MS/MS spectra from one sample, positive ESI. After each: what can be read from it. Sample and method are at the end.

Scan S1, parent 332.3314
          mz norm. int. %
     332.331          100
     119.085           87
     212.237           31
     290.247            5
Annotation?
Ion formula C23H42N+; adduct and structure open. Retention time: 14.8 min.
Annotated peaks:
119.085 = C9H11+
212.237 = C14H30N+
332.331 = C23H42N+ (precursor)

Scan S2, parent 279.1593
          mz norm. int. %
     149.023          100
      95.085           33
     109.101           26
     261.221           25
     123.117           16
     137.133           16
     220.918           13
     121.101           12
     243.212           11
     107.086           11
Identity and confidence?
Likely formula C16H22O4 ([M+H]+, ion C16H23O4+). Retention time: 10.1 min.
Structure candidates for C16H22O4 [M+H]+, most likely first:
Dibutyl phthalate, CCCCOC(=O)c1ccccc1C(=O)OCCCC 30%
Diisobutyl phthalate, CC(C)COC(=O)c1ccccc1C(=O)OCC(C)C 5%
something else 65%
Annotated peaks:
95.085 = C7H11+
107.086 = C8H11+
109.101 = C8H13+
121.101 = C9H13+
123.117 = C9H15+
137.133 = C10H17+
149.023 = C8H5O3+

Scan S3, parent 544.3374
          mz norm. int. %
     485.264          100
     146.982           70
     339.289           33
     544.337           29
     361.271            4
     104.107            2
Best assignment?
Likely formula C26H52NO7P ([M+Na]+, ion C26H52NNaO7P+). Likely class: Glycerophospholipids. Retention time: 17.6 min.
Annotated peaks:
146.982 = C2H5NaO4P+
339.289 = C21H39O3+
485.264 = C23H43NaO7P+ loss of C3H9N
544.337 = C26H52NNaO7P+ (precursor)

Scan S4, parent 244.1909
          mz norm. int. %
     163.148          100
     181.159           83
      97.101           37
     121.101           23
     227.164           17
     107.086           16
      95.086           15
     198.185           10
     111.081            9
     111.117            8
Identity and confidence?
Ion formula C13H26NO3+; adduct and structure open. Retention time: 25.8 min.
Annotated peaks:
95.086 = C7H11+
97.101 = C7H13+
107.086 = C8H11+
111.081 = C7H11O+
111.117 = C8H15+
121.101 = C9H13+
163.148 = C12H19+ loss of CH7NO3
181.159 = C12H21O+ loss of CH5NO2
198.185 = C12H24NO+ loss of CH2O2
227.164 = C13H23O3+ loss of NH3

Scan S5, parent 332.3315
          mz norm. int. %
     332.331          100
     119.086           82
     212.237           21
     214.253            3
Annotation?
Ion formula C23H42N+; adduct and structure open. Retention time: 15.9 min.
Annotated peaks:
119.086 = C9H11+
212.237 = C14H30N+
214.253 = C14H32N+
332.331 = C23H42N+ (precursor)

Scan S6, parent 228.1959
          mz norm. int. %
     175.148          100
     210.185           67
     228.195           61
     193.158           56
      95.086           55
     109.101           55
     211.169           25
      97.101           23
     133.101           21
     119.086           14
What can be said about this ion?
Ion formula C13H26NO2+; adduct and structure open. Likely class: Fatty Acyls. Retention time: 5.4 min.
Annotated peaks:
95.086 = C7H11+
97.101 = C7H13+
109.101 = C8H13+
119.086 = C9H11+
133.101 = C10H13+ loss of C3H13NO2
175.148 = C13H19+ loss of 2 H2O + NH3
193.158 = C13H21O+ loss of H2O + NH3
210.185 = C13H24NO+ loss of H2O
211.169 = C13H23O2+ loss of NH3
228.195 = C13H26NO2+ (precursor)

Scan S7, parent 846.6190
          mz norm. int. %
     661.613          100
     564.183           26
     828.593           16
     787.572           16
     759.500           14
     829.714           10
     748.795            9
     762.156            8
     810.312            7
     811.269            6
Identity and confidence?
PS 40:1, C46H88NO10P, [M+H]+; phosphatidylserine by its class-specific fragments. Sum composition; the individual chains are not resolved. Retention time: 20.5 min.
Annotated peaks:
661.613 = C43H81O4+
787.572 = C43H82NO9P+•

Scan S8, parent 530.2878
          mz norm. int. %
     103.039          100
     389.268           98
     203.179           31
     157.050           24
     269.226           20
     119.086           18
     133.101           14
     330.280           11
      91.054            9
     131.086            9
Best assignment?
Likely formula C26H44NO8P ([M+H]+, ion C26H45NO8P+). Retention time: 15.2 min.
Structure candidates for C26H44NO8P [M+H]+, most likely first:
CCCCCC=CCC=CCC=CCC=CCCCC(=O)OCC(COP(=O)(O)OCCN)OC=O (in silico) 7%
CCCCCC=CCC=CCC=CCC=CCCCC(=O)OC(COC=O)COP(=O)(O)OCCN (in silico) 6%
something else 87%
Annotated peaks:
91.054 = C7H7+
103.039 = C4H7O3+
119.086 = C9H11+
131.086 = C10H11+
133.101 = C10H13+
157.050 = C7H9O4+
203.179 = C15H23+
269.226 = C20H29+
330.280 = C22H36NO+
389.268 = C24H37O4+

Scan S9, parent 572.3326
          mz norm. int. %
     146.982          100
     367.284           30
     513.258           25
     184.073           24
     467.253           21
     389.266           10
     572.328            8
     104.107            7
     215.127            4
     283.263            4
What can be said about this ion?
Likely formula C27H52NO8P ([M+Na]+, ion C27H52NNaO8P+). Likely class: Glycerophospholipids. Retention time: 18.5 min.
Structure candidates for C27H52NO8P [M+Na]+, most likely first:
CCCCCCCCC=CCCCCCCCC(=O)OCC(COP(=O)([O-])OCC[N+](C)(C)C)OC=O 10%
something else 90%
Annotated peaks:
104.107 = C5H14NO+
146.982 = C2H5NaO4P+
215.127 = C11H19O4+
283.263 = C18H35O2+
367.284 = C22H39O4+
389.266 = C22H38NaO4+
467.253 = C23H41NaO6P+
513.258 = C24H43NaO8P+ loss of C3H9N
572.328 = C27H52NNaO8P+ (precursor)

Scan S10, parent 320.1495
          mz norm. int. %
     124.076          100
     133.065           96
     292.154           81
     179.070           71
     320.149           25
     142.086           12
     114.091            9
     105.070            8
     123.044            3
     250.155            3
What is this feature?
Ion formula C17H22NO5+; adduct and structure open. Retention time: 4.4 min.
Annotated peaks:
105.070 = C8H9+
114.091 = C6H12NO+
124.076 = C7H10NO+
133.065 = C9H9O+
142.086 = C7H12NO2+
179.070 = C10H11O3+
292.154 = C16H22NO4+ loss of CO
320.149 = C17H22NO5+ (precursor)

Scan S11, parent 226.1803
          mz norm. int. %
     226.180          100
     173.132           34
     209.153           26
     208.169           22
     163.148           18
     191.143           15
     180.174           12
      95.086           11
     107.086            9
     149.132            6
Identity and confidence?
Ion formula C13H24NO2+; adduct and structure open. Retention time: 25.8 min.
Annotated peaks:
95.086 = C7H11+
107.086 = C8H11+
149.132 = C11H17+ loss of C2H7NO2
163.148 = C12H19+ loss of CH5NO2
173.132 = C13H17+ loss of 2 H2O + NH3
180.174 = C12H22N+ loss of CH2O2
191.143 = C13H19O+ loss of H2O + NH3
208.169 = C13H22NO+ loss of H2O
209.153 = C13H21O2+ loss of NH3
226.180 = C13H24NO2+ (precursor)

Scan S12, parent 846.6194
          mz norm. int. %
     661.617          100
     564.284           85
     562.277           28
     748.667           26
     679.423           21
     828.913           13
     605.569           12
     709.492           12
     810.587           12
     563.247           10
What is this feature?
[M+H]+ of PS 40:1, C46H88NO10P (rule-based lipid annotation). Retention time: 7.1 min.

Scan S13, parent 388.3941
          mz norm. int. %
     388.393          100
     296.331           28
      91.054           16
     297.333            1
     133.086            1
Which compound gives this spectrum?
[M]+ of C27H50N: N-Benzyldimethylstearyl ammonium, CCCCCCCCCCCCCCCCCC[N+](C)(C)Cc1ccccc1, or an isomer much like it. Retention time: 28.1 min.
Structure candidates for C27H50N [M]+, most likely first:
N-Benzyldimethylstearyl ammonium, CCCCCCCCCCCCCCCCCC[N+](C)(C)Cc1ccccc1 97%
something else 3%
Annotated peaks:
91.054 = C7H7+
296.331 = C20H42N+ loss of C7H8
388.393 = C27H50N+ (precursor)

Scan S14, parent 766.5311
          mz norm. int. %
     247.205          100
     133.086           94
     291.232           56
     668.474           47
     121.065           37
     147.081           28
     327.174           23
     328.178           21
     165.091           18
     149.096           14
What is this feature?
Ion formula C39H76NO13+; adduct and structure open. Retention time: 14.0 min.
Annotated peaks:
121.065 = C8H9O+
133.086 = C6H13O3+
147.081 = C10H11O+
149.096 = C10H13O+
165.091 = C10H13O2+
247.205 = C17H27O+
291.232 = C19H31O2+
327.174 = C24H23O+
668.474 = C37H66NO9+ loss of C2H10O4

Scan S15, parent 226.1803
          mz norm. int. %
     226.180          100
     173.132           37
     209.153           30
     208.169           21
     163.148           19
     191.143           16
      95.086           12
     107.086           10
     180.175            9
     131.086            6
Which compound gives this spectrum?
Ion formula C13H24NO2+; adduct and structure open. Retention time: 24.5 min.
Annotated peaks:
95.086 = C7H11+
107.086 = C8H11+
131.086 = C10H11+ loss of C3H13NO2
163.148 = C12H19+ loss of CH5NO2
173.132 = C13H17+ loss of 2 H2O + NH3
180.175 = C12H22N+ loss of CH2O2
191.143 = C13H19O+ loss of H2O + NH3
208.169 = C13H22NO+ loss of H2O
209.153 = C13H21O2+ loss of NH3
226.180 = C13H24NO2+ (precursor)

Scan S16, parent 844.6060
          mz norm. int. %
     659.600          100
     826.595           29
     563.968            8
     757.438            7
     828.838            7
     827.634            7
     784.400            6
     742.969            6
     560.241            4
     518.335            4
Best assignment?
phosphatidylserine; PS 40:2; C46H86NO10P; [M+H]+. Retention time: 12.7 min.
Annotated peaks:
659.600 = C43H79O4+
826.595 = C46H85NO9P+ loss of H2O

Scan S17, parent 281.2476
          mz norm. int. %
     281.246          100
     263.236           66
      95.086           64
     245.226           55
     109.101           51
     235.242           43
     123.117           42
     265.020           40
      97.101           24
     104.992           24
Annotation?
Ion formula C18H33O2+; adduct and structure open. Retention time: 14.8 min.
Annotated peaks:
95.086 = C7H11+
97.101 = C7H13+
109.101 = C8H13+
123.117 = C9H15+
235.242 = C17H31+ loss of CH2O2
245.226 = C18H29+ loss of 2 H2O
263.236 = C18H31O+ loss of H2O
281.246 = C18H33O2+ (precursor)

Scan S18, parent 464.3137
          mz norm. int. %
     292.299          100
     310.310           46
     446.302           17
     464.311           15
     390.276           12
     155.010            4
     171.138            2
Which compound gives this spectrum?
[M+H]+ of LPE O-18:2, C23H46NO6P. Retention time: 21.1 min.
Annotated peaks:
292.299 = C20H38N+
310.310 = C20H40NO+
390.276 = C20H41NO4P+ loss of C3H6O2
446.302 = C23H45NO5P+ loss of H2O
464.311 = C23H47NO6P+ (precursor)

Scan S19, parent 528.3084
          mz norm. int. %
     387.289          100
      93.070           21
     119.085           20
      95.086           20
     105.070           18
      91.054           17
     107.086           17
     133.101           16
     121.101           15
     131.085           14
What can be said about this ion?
[M+H]+ of LPE 22:5, C27H46NO7P (rule-based lipid annotation). Retention time: 15.2 min.
Annotated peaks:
91.054 = C7H7+
93.070 = C7H9+
95.086 = C7H11+
105.070 = C8H9+
107.086 = C8H11+
119.085 = C9H11+
121.101 = C9H13+
131.085 = C10H11+
133.101 = C10H13+
387.289 = C25H39O3+

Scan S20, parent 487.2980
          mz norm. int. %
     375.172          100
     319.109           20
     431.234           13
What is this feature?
Likely formula C29H43O4P ([M+H]+, ion C29H44O4P+). Retention time: 2.6 min.
Structure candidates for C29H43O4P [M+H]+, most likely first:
CC(C)(C)c1cc2c(c(C(C)(C)C)c1)OP(=O)(O)Oc1c(cc(C(C)(C)C)cc1C(C)(C)C)C2 33%
CC(C)(C)c1ccc2c(C(C)(C)C)c1Cc1c(C(C)(C)C)ccc(c1C(C)(C)C)OP(=O)(O)O2 4%
COP1(=O)Oc2c(cc(C(C)(C)C)cc2C(C)(C)C)-c2cc(C(C)(C)C)cc(C(C)(C)C)c2O1 4%
CC(C)(C)c1cc2c(c(C(C)(C)C)c1)Cc1c(cc(C(C)(C)C)cc1C(C)(C)C)OP(=O)(O)O2 4%
something else 55%
Annotated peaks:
319.109 = C17H20O4P+
375.172 = C21H28O4P+
431.234 = C25H36O4P+ loss of C4H8

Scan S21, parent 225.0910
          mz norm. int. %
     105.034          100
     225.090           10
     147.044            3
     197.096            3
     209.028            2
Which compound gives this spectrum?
Likely formula C15H12O2 ([M+H]+, ion C15H13O2+). Retention time: 9.5 min.
Structure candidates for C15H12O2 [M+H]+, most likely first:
Dibenzoylmethane, O=C(CC(=O)c1ccccc1)c1ccccc1 29%
phenyl-(3-phenyloxiran-2-yl)methanone, O=C(c1ccccc1)C1OC1c1ccccc1 4%
something else 67%
Annotated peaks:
105.034 = C7H5O+
225.090 = C15H13O2+ (precursor)

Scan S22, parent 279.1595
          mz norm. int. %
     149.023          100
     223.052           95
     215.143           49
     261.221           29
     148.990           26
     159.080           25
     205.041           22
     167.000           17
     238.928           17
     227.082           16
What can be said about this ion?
Likely formula C16H22O4 ([M+H]+, ion C16H23O4+). Likely class: Benzene and substituted derivatives. Retention time: 19.0 min.
Structure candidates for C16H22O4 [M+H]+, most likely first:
Dibutyl phthalate, CCCCOC(=O)c1ccccc1C(=O)OCCCC 30%
Diisobutyl phthalate, CC(C)COC(=O)c1ccccc1C(=O)OCC(C)C 9%
Octyl hydrogen phthalate, CCCCCCCCOC(=O)c1ccccc1C(=O)O 4%
something else 57%
Annotated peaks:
149.023 = C8H5O3+
159.080 = C11H11O+
215.143 = C15H19O+ loss of CH2O2 + H2O

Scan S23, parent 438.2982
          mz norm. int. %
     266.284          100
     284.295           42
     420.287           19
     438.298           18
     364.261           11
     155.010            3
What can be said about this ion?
LPE O-16:1, C21H44NO6P, [M+H]+ (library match). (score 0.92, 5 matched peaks). Retention time: 19.9 min.
Annotated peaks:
155.010 = C3H8O5P+
266.284 = C18H36N+
284.295 = C18H38NO+
364.261 = C18H39NO4P+ loss of C3H6O2
420.287 = C21H43NO5P+ loss of H2O
438.298 = C21H45NO6P+ (precursor)

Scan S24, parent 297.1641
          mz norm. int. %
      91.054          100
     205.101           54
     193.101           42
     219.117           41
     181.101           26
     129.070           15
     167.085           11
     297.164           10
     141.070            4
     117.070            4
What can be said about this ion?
Ion formula C23H21+; adduct and structure open. Retention time: 13.3 min.
Annotated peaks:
91.054 = C7H7+
129.070 = C10H9+
141.070 = C11H9+
167.085 = C13H11+
181.101 = C14H13+
193.101 = C15H13+
205.101 = C16H13+ loss of C7H8
219.117 = C17H15+ loss of C6H6
297.164 = C23H21+ (precursor)

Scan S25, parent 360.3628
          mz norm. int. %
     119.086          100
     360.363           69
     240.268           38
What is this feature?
Ion formula C25H46N+; adduct and structure open. Retention time: 19.2 min.
Annotated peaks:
119.086 = C9H11+
240.268 = C16H34N+
360.363 = C25H46N+ (precursor)

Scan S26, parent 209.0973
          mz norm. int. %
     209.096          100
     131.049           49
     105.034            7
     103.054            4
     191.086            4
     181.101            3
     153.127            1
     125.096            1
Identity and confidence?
Likely formula C15H12O ([M+H]+, ion C15H13O+). Retention time: 9.8 min.
Structure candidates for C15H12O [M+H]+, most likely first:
Chalcone, O=C(C=Cc1ccccc1)c1ccccc1 49%
something else 51%
Annotated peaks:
103.054 = C8H7+
105.034 = C7H5O+
131.049 = C9H7O+ loss of C6H6
181.101 = C14H13+ loss of CO
191.086 = C15H11+ loss of H2O
209.096 = C15H13O+ (precursor)

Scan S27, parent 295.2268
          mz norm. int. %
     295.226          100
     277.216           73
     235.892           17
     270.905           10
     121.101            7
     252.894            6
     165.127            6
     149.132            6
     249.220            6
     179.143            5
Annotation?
Likely formula C18H30O3 ([M+H]+, ion C18H31O3+). Retention time: 6.7 min.
Annotated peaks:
121.101 = C9H13+
149.132 = C11H17+
165.127 = C11H17O+
179.143 = C12H19O+
249.220 = C17H29O+ loss of CH2O2
277.216 = C18H29O2+ loss of H2O
295.226 = C18H31O3+ (precursor)

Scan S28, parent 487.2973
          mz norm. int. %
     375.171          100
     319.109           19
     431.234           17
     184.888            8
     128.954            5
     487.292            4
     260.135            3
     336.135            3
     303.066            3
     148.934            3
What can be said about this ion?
Likely formula C29H43O4P ([M+H]+, ion C29H44O4P+). Retention time: 5.3 min.
Structure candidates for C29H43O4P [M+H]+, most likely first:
CC(C)(C)c1cc2c(c(C(C)(C)C)c1)OP(=O)(O)Oc1c(cc(C(C)(C)C)cc1C(C)(C)C)C2 32%
CC(C)(C)c1ccc2c(C(C)(C)C)c1Cc1c(C(C)(C)C)ccc(c1C(C)(C)C)OP(=O)(O)O2 4%
COP1(=O)Oc2c(cc(C(C)(C)C)cc2C(C)(C)C)-c2cc(C(C)(C)C)cc(C(C)(C)C)c2O1 4%
CC(C)(C)c1cc2c(c(C(C)(C)C)c1)Cc1c(cc(C(C)(C)C)cc1C(C)(C)C)OP(=O)(O)O2 4%
something else 56%
Annotated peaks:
319.109 = C17H20O4P+
375.171 = C21H28O4P+
431.234 = C25H36O4P+ loss of C4H8
487.292 = C29H44O4P+ (precursor)

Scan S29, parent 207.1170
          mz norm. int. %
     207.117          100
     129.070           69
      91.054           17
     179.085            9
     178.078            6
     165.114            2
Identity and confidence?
Ion formula C16H15+; adduct and structure open. Retention time: 15.3 min.
Annotated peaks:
91.054 = C7H7+
129.070 = C10H9+ loss of C6H6
179.085 = C14H11+ loss of C2H4
207.117 = C16H15+ (precursor)

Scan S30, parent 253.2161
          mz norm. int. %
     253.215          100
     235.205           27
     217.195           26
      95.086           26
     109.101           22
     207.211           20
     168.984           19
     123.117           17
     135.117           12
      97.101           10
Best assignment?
Ion formula C16H29O2+; adduct and structure open. Retention time: 9.4 min.
Annotated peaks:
95.086 = C7H11+
97.101 = C7H13+
109.101 = C8H13+
123.117 = C9H15+
135.117 = C10H15+
207.211 = C15H27+ loss of CH2O2
217.195 = C16H25+ loss of 2 H2O
235.205 = C16H27O+ loss of H2O
253.215 = C16H29O2+ (precursor)

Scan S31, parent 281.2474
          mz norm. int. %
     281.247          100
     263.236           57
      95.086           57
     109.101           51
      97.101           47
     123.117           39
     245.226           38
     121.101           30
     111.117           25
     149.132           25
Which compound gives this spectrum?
Ion formula C18H33O2+; adduct and structure open. Retention time: 13.7 min.
Annotated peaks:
95.086 = C7H11+
97.101 = C7H13+
109.101 = C8H13+
111.117 = C8H15+
121.101 = C9H13+
123.117 = C9H15+
149.132 = C11H17+
245.226 = C18H29+ loss of 2 H2O
263.236 = C18H31O+ loss of H2O
281.247 = C18H33O2+ (precursor)

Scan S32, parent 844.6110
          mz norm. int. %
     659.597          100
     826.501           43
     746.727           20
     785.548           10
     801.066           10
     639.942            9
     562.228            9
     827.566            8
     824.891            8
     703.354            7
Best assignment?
Level 3: PS 40:2 | C46H86NO10P | [M+H]+. Retention time: 20.0 min.
Annotated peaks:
659.597 = C43H79O4+

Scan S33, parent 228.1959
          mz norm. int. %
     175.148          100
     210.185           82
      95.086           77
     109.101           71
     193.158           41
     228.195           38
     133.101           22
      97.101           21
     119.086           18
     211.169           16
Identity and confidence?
Ion formula C13H26NO2+; adduct and structure open. Likely class: Fatty Acyls. Retention time: 6.3 min.
Annotated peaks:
95.086 = C7H11+
97.101 = C7H13+
109.101 = C8H13+
119.086 = C9H11+
133.101 = C10H13+ loss of C3H13NO2
175.148 = C13H19+ loss of 2 H2O + NH3
193.158 = C13H21O+ loss of H2O + NH3
210.185 = C13H24NO+ loss of H2O
211.169 = C13H23O2+ loss of NH3
228.195 = C13H26NO2+ (precursor)

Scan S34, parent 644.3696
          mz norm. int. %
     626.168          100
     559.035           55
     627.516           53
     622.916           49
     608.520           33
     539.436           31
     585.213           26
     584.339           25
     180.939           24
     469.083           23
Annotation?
Unassigned. Retention time: 27.7 min.

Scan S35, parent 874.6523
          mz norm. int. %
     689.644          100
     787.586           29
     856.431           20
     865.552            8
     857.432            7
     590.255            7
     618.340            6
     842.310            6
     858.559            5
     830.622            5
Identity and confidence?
PS 42:1, C48H92NO10P, [M+H]+; phosphatidylserine by its class-specific fragments. Retention time: 22.9 min.
Annotated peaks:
689.644 = C45H85O4+
787.586 = C44H84O9P+ loss of C4H9NO

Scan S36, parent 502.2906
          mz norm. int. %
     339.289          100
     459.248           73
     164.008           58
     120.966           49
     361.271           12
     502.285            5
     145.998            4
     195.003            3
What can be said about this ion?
Tentative: LPE 18:1 (C23H46NO7P, [M+Na]+). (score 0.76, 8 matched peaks). Retention time: 17.9 min.
Annotated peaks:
145.998 = C2H6NNaO3P+
164.008 = C2H8NNaO4P+
195.003 = C3H9NaO6P+
339.289 = C21H39O3+
361.271 = C21H38NaO3+
459.248 = C21H41NaO7P+ loss of C2H5N
502.285 = C23H46NNaO7P+ (precursor)

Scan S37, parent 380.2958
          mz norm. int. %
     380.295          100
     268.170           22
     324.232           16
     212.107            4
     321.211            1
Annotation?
Likely formula C26H37NO ([M+H]+, ion C26H38NO+). Retention time: 24.9 min.
Structure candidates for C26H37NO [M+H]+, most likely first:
2-phenyl-N-(2,4,6-tritert-butylphenyl)acetamide, CC(C)(C)c1cc(C(C)(C)C)c(NC(=O)Cc2ccccc2)c(C(C)(C)C)c1 22%
Cc1ccc(C(=O)Nc2c(C(C)(C)C)cc(C(C)(C)C)cc2C(C)(C)C)cc1 (in silico) 4%
something else 74%
Annotated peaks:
212.107 = C14H14NO+
268.170 = C18H22NO+
324.232 = C22H30NO+ loss of C4H8
380.295 = C26H38NO+ (precursor)

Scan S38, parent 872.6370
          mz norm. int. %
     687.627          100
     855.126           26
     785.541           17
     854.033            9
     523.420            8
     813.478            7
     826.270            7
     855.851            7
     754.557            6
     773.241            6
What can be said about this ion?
phosphatidylserine; PS 42:2; C48H90NO10P; [M+H]+. Sum composition; the individual chains are not resolved. Retention time: 18.4 min.
Annotated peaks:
687.627 = C45H83O4+

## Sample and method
Sample origin: Homo sapiens
Mass spectrometer: LTQ Orbitrap Velos
Strain: Calu-3
Time: 0 h
Extract: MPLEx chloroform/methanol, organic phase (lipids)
Treatment: mock infection
Method: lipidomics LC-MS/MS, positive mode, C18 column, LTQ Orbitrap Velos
Material: cultured lung cells, lipid extract
Title: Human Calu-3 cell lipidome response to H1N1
